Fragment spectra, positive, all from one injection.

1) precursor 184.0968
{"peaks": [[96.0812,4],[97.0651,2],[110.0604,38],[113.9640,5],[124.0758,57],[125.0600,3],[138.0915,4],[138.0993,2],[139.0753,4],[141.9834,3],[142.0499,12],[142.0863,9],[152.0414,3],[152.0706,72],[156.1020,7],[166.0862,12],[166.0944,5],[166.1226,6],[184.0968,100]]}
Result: Ion formula C9H14NO3+; adduct and structure open. (p = 1.00). RT = 3.4 min.
Peaks:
m/z 96.0812 C6H10N+ (loss of C3H4O3)
m/z 110.0604 C6H8NO+ (loss of C3H6O2)
m/z 124.0758 C7H10NO+ (loss of C2H4O2)
m/z 125.0600 C7H9O2+ (loss of C2H5NO)
m/z 138.0915 C8H12NO+ (loss of CH2O2)
m/z 139.0753 C8H11O2+ (loss of CH3NO)
m/z 142.0499 C6H8NO3+ (loss of C3H6)
m/z 142.0863 C7H12NO2+ (loss of C2H2O)
m/z 152.0706 C8H10NO2+ (loss of CH4O)
m/z 156.1020 C8H14NO2+ (loss of CO)
m/z 166.0862 C9H12NO2+ (loss of H2O)
m/z 184.0968 C9H14NO3+ (precursor)

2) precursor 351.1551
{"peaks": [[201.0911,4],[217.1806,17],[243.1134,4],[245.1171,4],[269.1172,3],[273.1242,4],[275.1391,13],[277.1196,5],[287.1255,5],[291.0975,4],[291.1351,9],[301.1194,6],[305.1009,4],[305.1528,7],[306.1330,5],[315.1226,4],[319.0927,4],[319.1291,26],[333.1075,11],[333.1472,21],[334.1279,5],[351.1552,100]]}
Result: Ion formula C17H23N2O6+; adduct and structure open. (p = 1.00). RT = 3.5 min.
Peaks:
m/z 201.0911 C13H13O2+
m/z 243.1134 C14H15N2O2+
m/z 245.1171 C15H17O3+
m/z 273.1242 C15H17N2O3+ (loss of C2H6O3)
m/z 275.1391 C15H19N2O3+ (loss of C2H4O3)
m/z 277.1196 C14H17N2O4+ (loss of C3H6O2)
m/z 291.0975 C14H15N2O5+ (loss of C3H8O)
m/z 291.1351 C15H19N2O4+ (loss of C2H4O2)
m/z 301.1194 C16H17N2O4+ (loss of CH6O2)
m/z 319.1291 C16H19N2O5+ (loss of CH4O)
m/z 351.1552 C17H23N2O6+ (precursor)

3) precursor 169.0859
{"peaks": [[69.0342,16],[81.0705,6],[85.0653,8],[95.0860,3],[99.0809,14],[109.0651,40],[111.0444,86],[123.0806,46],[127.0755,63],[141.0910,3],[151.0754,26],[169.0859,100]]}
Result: Ion formula C9H13O3+; adduct and structure open. (p = 1.00). RT = 3.5 min.
Peaks:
m/z 69.0342 C4H5O+
m/z 81.0705 C6H9+ (loss of C3H4O3)
m/z 85.0653 C5H9O+ (loss of C4H4O2)
m/z 99.0809 C6H11O+ (loss of C3H2O2)
m/z 109.0651 C7H9O+ (loss of C2H4O2)
m/z 111.0444 C6H7O2+ (loss of C3H6O)
m/z 123.0806 C8H11O+ (loss of CH2O2)
m/z 127.0755 C7H11O2+ (loss of C2H2O)
m/z 151.0754 C9H11O2+ (loss of H2O)
m/z 169.0859 C9H13O3+ (precursor)
Structure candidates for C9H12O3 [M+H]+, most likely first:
3-methyl-2-(3-oxobutyl)-2H-furan-5-one, CC(=O)CCC1OC(=O)C=C1C (12%)
Epoxyoxophorone, CC1(C)CC(=O)C2OC2(C)C1=O (4%)
2-(3-oxobutyl)cyclopentane-1,3-dione, CC(=O)CCC1C(=O)CCC1=O (3%)
CC(=O)CCC1=C(C)COC1=O (in silico) (3%)
something else (78%)

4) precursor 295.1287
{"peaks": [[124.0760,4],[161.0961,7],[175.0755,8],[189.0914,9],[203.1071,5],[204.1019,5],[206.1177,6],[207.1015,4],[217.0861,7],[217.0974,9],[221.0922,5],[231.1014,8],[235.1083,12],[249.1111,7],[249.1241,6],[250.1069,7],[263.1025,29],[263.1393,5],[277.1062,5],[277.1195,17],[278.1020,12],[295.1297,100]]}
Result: Ion C14H19N2O5+, likely [M+H]+ of C14H18N2O5; structure open. (p = 0.84). RT = 3.6 min.
Peaks:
m/z 124.0760 C7H10NO+
m/z 161.0961 C11H13O+
m/z 175.0755 C11H11O2+
m/z 189.0914 C12H13O2+
m/z 203.1071 C13H15O2+ (loss of CH4N2O3)
m/z 204.1019 C12H14NO2+ (loss of C2H5NO3)
m/z 206.1177 C12H16NO2+ (loss of C2H3NO3)
m/z 207.1015 C12H15O3+ (loss of C2H4N2O2)
m/z 217.0861 C13H13O3+ (loss of CH6N2O2)
m/z 217.0974 C12H13N2O2+ (loss of C2H6O3)
m/z 221.0922 C11H13N2O3+ (loss of C3H6O2)
m/z 235.1083 C12H15N2O3+ (loss of C2H4O2)
m/z 249.1241 C13H17N2O3+ (loss of CH2O2)
m/z 250.1069 C13H16NO4+ (loss of CH3NO)
m/z 263.1025 C13H15N2O4+ (loss of CH4O)
m/z 277.1195 C14H17N2O4+ (loss of H2O)
m/z 278.1020 C14H16NO5+ (loss of NH3)
m/z 295.1297 C14H19N2O5+ (precursor)
Structure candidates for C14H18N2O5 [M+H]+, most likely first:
Aspartame, COC(=O)C(Cc1ccccc1)NC(=O)C(N)CC(=O)O (45%)
NC(=O)CCC(NC(Cc1ccccc1)C(=O)O)C(=O)O (19%)
something else (36%)

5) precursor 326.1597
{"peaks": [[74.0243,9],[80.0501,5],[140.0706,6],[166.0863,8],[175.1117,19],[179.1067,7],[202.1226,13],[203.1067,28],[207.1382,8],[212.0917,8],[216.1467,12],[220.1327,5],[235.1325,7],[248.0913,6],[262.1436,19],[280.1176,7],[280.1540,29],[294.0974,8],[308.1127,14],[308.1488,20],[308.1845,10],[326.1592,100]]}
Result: Ion C16H24NO6+, likely [M+H]+ of C16H23NO6; structure open. Class: Carboxylic acids and derivatives. (p = 0.93). RT = 3.6 min.
Peaks:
m/z 74.0243 C2H4NO2+
m/z 80.0501 C5H6N+
m/z 140.0706 C7H10NO2+
m/z 166.0863 C9H12NO2+
m/z 175.1117 C12H15O+
m/z 179.1067 C11H15O2+
m/z 202.1226 C13H16NO+
m/z 203.1067 C13H15O2+
m/z 207.1382 C13H19O2+
m/z 212.0917 C10H14NO4+
m/z 220.1327 C13H18NO2+
m/z 235.1325 C14H19O3+ (loss of C2H5NO3)
m/z 248.0913 C13H14NO4+ (loss of C3H10O2)
m/z 262.1436 C15H20NO3+ (loss of CH2O2 + H2O)
m/z 280.1176 C14H18NO5+ (loss of C2H6O)
m/z 280.1540 C15H22NO4+ (loss of CH2O2)
m/z 326.1592 C16H24NO6+ (precursor)
Structure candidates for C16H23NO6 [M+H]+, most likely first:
COC(=O)CC1C(C(C)=CC=CC(C)C(=O)O)CNC1C(=O)O (in silico) (9%)
CC(=CC=CC(C)(C)C(=O)O)C1CNC(C(=O)O)C1CC(=O)O (6%)
COC(=O)C(C)C=CC=C(C)C1CNC(C(=O)O)C1CC(=O)O (in silico) (3%)
something else (82%)

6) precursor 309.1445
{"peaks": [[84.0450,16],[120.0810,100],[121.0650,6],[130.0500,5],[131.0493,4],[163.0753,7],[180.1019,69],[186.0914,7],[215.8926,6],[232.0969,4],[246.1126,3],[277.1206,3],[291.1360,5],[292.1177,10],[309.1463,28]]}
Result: Ion C15H21N2O5+, likely [M+H]+ of C15H20N2O5; structure open. Class: Carboxylic acids and derivatives. (p = 0.98). RT = 3.6 min.
Peaks:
m/z 84.0450 C4H6NO+
m/z 120.0810 C8H10N+
m/z 121.0650 C8H9O+
m/z 130.0500 C5H8NO3+
m/z 163.0753 C10H11O2+
m/z 180.1019 C10H14NO2+
m/z 186.0914 C12H12NO+
m/z 232.0969 C13H14NO3+ (loss of C2H7NO2)
m/z 292.1177 C15H18NO5+ (loss of NH3)
m/z 309.1463 C15H21N2O5+ (precursor)
Structure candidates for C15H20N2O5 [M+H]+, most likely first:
COC(=O)C(Cc1ccccc1)NC(=O)CCC(N)C(=O)O (in silico) (23%)
something else (77%)

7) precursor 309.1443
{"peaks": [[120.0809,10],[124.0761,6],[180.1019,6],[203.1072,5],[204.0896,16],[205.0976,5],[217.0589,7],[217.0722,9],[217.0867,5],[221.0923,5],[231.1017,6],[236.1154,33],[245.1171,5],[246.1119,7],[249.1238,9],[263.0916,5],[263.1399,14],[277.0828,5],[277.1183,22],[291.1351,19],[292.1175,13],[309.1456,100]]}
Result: Ion formula C15H21N2O5+; adduct and structure open. (p = 0.96). RT = 3.7 min.
Peaks:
m/z 120.0809 C8H10N+
m/z 124.0761 C7H10NO+
m/z 180.1019 C10H14NO2+
m/z 203.1072 C13H15O2+
m/z 204.0896 C11H12N2O2+•
m/z 205.0976 C11H13N2O2+
m/z 217.0867 C13H13O3+ (loss of C2H8N2O2)
m/z 221.0923 C11H13N2O3+ (loss of C4H8O2)
m/z 231.1017 C14H15O3+ (loss of CH6N2O2)
m/z 236.1154 C12H16N2O3+•
m/z 249.1238 C13H17N2O3+ (loss of C2H4O2)
m/z 263.0916 C14H15O5+ (loss of CH6N2)
m/z 263.1399 C14H19N2O3+ (loss of CH2O2)
m/z 277.1183 C14H17N2O4+ (loss of CH4O)
m/z 291.1351 C15H19N2O4+ (loss of H2O)
m/z 309.1456 C15H21N2O5+ (precursor)

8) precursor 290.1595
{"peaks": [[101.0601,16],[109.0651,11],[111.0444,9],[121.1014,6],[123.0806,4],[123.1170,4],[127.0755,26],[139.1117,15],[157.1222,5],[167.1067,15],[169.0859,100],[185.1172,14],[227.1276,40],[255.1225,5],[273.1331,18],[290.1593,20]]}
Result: Ion formula C13H24NO6+; adduct and structure open. (p = 0.99). RT = 3.7 min.
Peaks:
m/z 101.0601 C5H9O2+
m/z 109.0651 C7H9O+
m/z 111.0444 C6H7O2+
m/z 121.1014 C9H13+
m/z 127.0755 C7H11O2+
m/z 139.1117 C9H15O+
m/z 157.1222 C9H17O2+
m/z 167.1067 C10H15O2+
m/z 169.0859 C9H13O3+
m/z 185.1172 C10H17O3+
m/z 227.1276 C12H19O4+ (loss of CH5NO2)
m/z 255.1225 C13H19O5+ (loss of H2O + NH3)
m/z 273.1331 C13H21O6+ (loss of NH3)
m/z 290.1593 C13H24NO6+ (precursor)

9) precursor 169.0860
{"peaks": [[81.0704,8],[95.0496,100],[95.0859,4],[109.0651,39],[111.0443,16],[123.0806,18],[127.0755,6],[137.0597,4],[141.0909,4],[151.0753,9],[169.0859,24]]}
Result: Ion formula C9H13O3+; adduct and structure open. (p = 0.99). RT = 3.8 min.
Peaks:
m/z 81.0704 C6H9+ (loss of C3H4O3)
m/z 95.0496 C6H7O+ (loss of C3H6O2)
m/z 109.0651 C7H9O+ (loss of C2H4O2)
m/z 111.0443 C6H7O2+ (loss of C3H6O)
m/z 123.0806 C8H11O+ (loss of CH2O2)
m/z 127.0755 C7H11O2+ (loss of C2H2O)
m/z 141.0909 C8H13O2+ (loss of CO)
m/z 151.0753 C9H11O2+ (loss of H2O)
m/z 169.0859 C9H13O3+ (precursor)

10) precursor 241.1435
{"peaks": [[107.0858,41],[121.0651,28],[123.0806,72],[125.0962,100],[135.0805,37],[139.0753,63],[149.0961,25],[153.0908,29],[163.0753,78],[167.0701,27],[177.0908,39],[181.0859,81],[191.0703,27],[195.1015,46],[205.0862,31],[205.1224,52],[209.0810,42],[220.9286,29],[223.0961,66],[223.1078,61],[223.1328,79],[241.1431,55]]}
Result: Ion C13H21O4+, likely [M+H]+ of C13H20O4; structure open. (p = 0.94). RT = 3.8 min.
Peaks:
m/z 107.0858 C8H11+
m/z 121.0651 C8H9O+
m/z 123.0806 C8H11O+
m/z 125.0962 C8H13O+
m/z 135.0805 C9H11O+
m/z 139.0753 C8H11O2+
m/z 149.0961 C10H13O+ (loss of C3H8O3)
m/z 153.0908 C9H13O2+ (loss of C4H8O2)
m/z 163.0753 C10H11O2+ (loss of C3H10O2)
m/z 167.0701 C9H11O3+ (loss of C4H10O)
m/z 177.0908 C11H13O2+ (loss of C2H8O2)
m/z 181.0859 C10H13O3+ (loss of C3H8O)
m/z 195.1015 C11H15O3+ (loss of C2H6O)
m/z 205.1224 C13H17O2+ (loss of 2 H2O)
m/z 223.1328 C13H19O3+ (loss of H2O)
m/z 241.1431 C13H21O4+ (precursor)

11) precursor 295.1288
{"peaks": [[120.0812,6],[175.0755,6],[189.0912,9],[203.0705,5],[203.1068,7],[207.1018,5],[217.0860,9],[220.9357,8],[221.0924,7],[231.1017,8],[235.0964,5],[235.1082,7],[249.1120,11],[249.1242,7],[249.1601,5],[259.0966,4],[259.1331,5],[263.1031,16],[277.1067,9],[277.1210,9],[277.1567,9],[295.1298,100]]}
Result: Ion C14H19N2O5+, likely [M+H]+ of C14H18N2O5; structure open. (p = 0.87). RT = 3.9 min.
Peaks:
m/z 120.0812 C8H10N+
m/z 175.0755 C11H11O2+
m/z 189.0912 C12H13O2+
m/z 203.0705 C12H11O3+ (loss of C2H8N2O2)
m/z 203.1068 C13H15O2+ (loss of CH4N2O3)
m/z 207.1018 C12H15O3+ (loss of C2H4N2O2)
m/z 217.0860 C13H13O3+ (loss of CH6N2O2)
m/z 221.0924 C11H13N2O3+ (loss of C3H6O2)
m/z 235.0964 C13H15O4+ (loss of CH4N2O)
m/z 235.1082 C12H15N2O3+ (loss of C2H4O2)
m/z 249.1242 C13H17N2O3+ (loss of CH2O2)
m/z 263.1031 C13H15N2O4+ (loss of CH4O)
m/z 295.1298 C14H19N2O5+ (precursor)
Structure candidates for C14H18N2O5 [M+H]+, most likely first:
NC(=O)CCC(NC(Cc1ccccc1)C(=O)O)C(=O)O (30%)
Aspartame, COC(=O)C(Cc1ccccc1)NC(=O)C(N)CC(=O)O (20%)
Glutamylphenylalanine, NC(CCC(=O)NC(Cc1ccccc1)C(=O)O)C(=O)O (6%)
something else (44%)

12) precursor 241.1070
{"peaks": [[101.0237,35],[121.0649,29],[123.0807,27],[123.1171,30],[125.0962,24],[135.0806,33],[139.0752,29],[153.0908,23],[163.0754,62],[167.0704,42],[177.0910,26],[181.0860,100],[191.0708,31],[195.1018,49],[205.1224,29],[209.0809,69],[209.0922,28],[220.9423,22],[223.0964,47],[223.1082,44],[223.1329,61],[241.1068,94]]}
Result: Ion C12H17O5+, likely [M+H]+ of C12H16O5; structure open. (p = 0.85). RT = 3.9 min.
Peaks:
m/z 101.0237 C4H5O3+
m/z 121.0649 C8H9O+
m/z 123.0807 C8H11O+
m/z 123.1171 C9H15+
m/z 125.0962 C8H13O+
m/z 135.0806 C9H11O+
m/z 139.0752 C8H11O2+
m/z 153.0908 C9H13O2+ (loss of C3H4O3)
m/z 163.0754 C10H11O2+ (loss of C2H6O3)
m/z 167.0704 C9H11O3+ (loss of C3H6O2)
m/z 177.0910 C11H13O2+ (loss of CH2O2 + H2O)
m/z 181.0860 C10H13O3+ (loss of C2H4O2)
m/z 191.0708 C11H11O3+ (loss of CH6O2)
m/z 195.1018 C11H15O3+ (loss of CH2O2)
m/z 209.0809 C11H13O4+ (loss of CH4O)
m/z 223.0964 C12H15O4+ (loss of H2O)
m/z 241.1068 C12H17O5+ (precursor)

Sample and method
Study organism: Synechococcus and Environmental
Acquired on: Q-Exactive HF
Preparation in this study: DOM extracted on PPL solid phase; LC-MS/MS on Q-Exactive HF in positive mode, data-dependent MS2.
Study design: An interlaboratory comparison of dissolved organic matter (DOM) samples analysed by LC-MS/MS in one lab. Samples include environmental and Synechococcus-derived DOM extracts, with dilution or mixing series, plus blanks and a QC mix.
Method: Q-Exactive HF, positive mode, MS2
Title: InterLab DOM Comparison Lab 8 - Raw and mzML files
